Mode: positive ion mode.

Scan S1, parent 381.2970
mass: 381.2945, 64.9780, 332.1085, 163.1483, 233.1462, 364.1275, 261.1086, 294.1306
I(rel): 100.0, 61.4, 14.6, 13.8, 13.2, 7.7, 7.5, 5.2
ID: Unassigned.

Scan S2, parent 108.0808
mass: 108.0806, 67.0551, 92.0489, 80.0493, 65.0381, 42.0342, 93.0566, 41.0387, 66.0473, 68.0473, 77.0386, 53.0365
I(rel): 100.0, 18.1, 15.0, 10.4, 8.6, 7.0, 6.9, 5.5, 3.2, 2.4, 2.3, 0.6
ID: Putatively 2,6-Dimethylpyridine (C7H9N, [M+H]+): Cc1cccc(C)n1. Class: Organoheterocyclic compounds > Pyridines and derivatives.
Annotated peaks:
- 41.0387 C3H5+ (C4H5N lost)
- 42.0342 C2H4N+ (C5H6 lost)
- 65.0381 C5H5+ (C2H5N lost)
- 67.0551 C5H7+ (C2H3N lost)
- 80.0493 C5H6N+ (C2H4 lost)
- 92.0489 C6H6N+ (CH4 lost)
- 93.0566 C6H7N+•
- 108.0806 C7H10N+ (precursor)

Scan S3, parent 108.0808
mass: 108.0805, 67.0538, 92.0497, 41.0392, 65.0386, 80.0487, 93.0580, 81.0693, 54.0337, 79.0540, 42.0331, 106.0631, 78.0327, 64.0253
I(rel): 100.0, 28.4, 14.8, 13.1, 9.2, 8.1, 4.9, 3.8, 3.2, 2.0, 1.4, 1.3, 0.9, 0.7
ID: Neutral formula C7H9N ([M+H]+); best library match 2,6-Dimethylpyridine, SMILES Cc1cccc(C)n1. Class: Organoheterocyclic compounds / Pyridines and derivatives.
Annotated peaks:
- 41.0392 C3H5+ (C4H5N lost)
- 42.0331 C2H4N+ (C5H6 lost)
- 65.0386 C5H5+ (C2H5N lost)
- 67.0538 C5H7+ (C2H3N lost)
- 79.0540 C6H7+ (CH3N lost)
- 80.0487 C5H6N+ (C2H4 lost)
- 92.0497 C6H6N+ (CH4 lost)
- 93.0580 C6H7N+•
- 108.0805 C7H10N+ (precursor)

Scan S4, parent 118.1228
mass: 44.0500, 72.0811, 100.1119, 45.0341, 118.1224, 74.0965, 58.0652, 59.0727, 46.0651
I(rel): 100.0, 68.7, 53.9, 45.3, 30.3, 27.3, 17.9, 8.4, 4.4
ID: Level 2: N,N-Diethylethanolamine | C6H15NO | [M+H]+ | CCN(CC)CCO. Class: Organic nitrogen compounds > Organonitrogen compounds.
Annotated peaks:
- 44.0500 C2H6N+ (C4H10O lost)
- 45.0341 C2H5O+ (C4H11N lost)
- 46.0651 C2H8N+ (C4H8O lost)
- 58.0652 C3H8N+ (C3H8O lost)
- 72.0811 C4H10N+ (C2H6O lost)
- 74.0965 C4H12N+ (C2H4O lost)
- 100.1119 C6H14N+ (H2O lost)
- 118.1224 C6H16NO+ (precursor)

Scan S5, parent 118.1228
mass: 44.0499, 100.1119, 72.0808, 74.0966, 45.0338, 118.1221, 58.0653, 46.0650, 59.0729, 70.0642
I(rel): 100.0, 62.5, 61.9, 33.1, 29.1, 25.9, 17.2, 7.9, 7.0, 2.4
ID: [M+H]+, C6H15NO, OCCN(CC)CC, N,N-Diethylethanolamine [level 2]. (Organic nitrogen compounds / Organonitrogen compounds).
Annotated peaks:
- 44.0499 C2H6N+ (C4H10O lost)
- 45.0338 C2H5O+ (C4H11N lost)
- 46.0650 C2H8N+ (C4H8O lost)
- 58.0653 C3H8N+ (C3H8O lost)
- 70.0642 C4H8N+ (C2H8O lost)
- 72.0808 C4H10N+ (C2H6O lost)
- 74.0966 C4H12N+ (C2H4O lost)
- 100.1119 C6H14N+ (H2O lost)
- 118.1221 C6H16NO+ (precursor)

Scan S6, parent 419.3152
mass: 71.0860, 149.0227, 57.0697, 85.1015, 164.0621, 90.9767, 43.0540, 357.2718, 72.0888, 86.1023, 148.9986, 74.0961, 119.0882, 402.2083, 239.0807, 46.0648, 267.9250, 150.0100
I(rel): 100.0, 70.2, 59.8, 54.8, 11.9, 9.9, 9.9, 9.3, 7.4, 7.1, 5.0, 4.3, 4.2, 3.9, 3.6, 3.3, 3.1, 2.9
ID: Neutral formula C26H42O4 ([M+H]+); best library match Bis(3,5,5-trimethylhexyl) phthalate, SMILES CC(CCOC(=O)c1ccccc1C(=O)OCCC(C)CC(C)(C)C)CC(C)(C)C. A positional isomer or stereoisomer could give the same spectrum.
Annotated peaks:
- 43.0540 C3H7+
- 57.0697 C4H9+
- 71.0860 C5H11+
- 85.1015 C6H13+
- 149.0227 C8H5O3+

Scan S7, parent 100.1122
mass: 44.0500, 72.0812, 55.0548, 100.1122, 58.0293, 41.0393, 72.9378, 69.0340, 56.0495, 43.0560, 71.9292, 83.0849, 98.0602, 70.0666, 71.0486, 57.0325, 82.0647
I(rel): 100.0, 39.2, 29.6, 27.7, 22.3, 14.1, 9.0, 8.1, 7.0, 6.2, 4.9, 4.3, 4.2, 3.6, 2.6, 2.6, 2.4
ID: C6H14N+; most likely C6H13N as [M+H]+. No structure assigned.
Possible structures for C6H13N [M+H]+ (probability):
- CC1CCCCN1, p=0.13
- Cyclohexylamine, NC1CCCCC1, p=0.06
- 2,5-dimethylpyrrolidine, CC1CCC(C)N1, p=0.03
- none of these, p=0.78
Annotated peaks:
- 41.0393 C3H5+ (C3H9N lost)
- 44.0500 C2H6N+ (C4H8 lost)
- 55.0548 C4H7+ (C2H7N lost)
- 56.0495 C3H6N+ (C3H8 lost)
- 72.0812 C4H10N+ (C2H4 lost)
- 83.0849 C6H11+ (NH3 lost)
- 100.1122 C6H14N+ (precursor)

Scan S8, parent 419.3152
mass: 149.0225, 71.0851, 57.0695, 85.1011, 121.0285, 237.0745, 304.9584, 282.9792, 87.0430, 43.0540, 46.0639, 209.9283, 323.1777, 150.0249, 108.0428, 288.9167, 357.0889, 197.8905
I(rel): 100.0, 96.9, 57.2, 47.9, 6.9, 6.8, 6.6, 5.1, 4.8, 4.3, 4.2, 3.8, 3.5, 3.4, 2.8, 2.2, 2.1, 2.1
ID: Diisononyl phthalate, C26H42O4, [M+H]+, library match (level 2). SMILES CC(C)CCCCCCOC(=O)c1ccccc1C(=O)OCCCCCCC(C)C Isomers are not excluded. Compound class: Benzenoids > Benzene and substituted derivatives.
Annotated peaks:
- 57.0695 C4H9+
- 71.0851 C5H11+
- 85.1011 C6H13+
- 121.0285 C7H5O2+
- 149.0225 C8H5O3+

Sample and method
Source: Homo sapiens
MS platform: 6545 Q-TOF LC/MS
Dataset: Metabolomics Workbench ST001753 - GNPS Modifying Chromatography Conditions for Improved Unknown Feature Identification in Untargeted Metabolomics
Keywords: GNPS
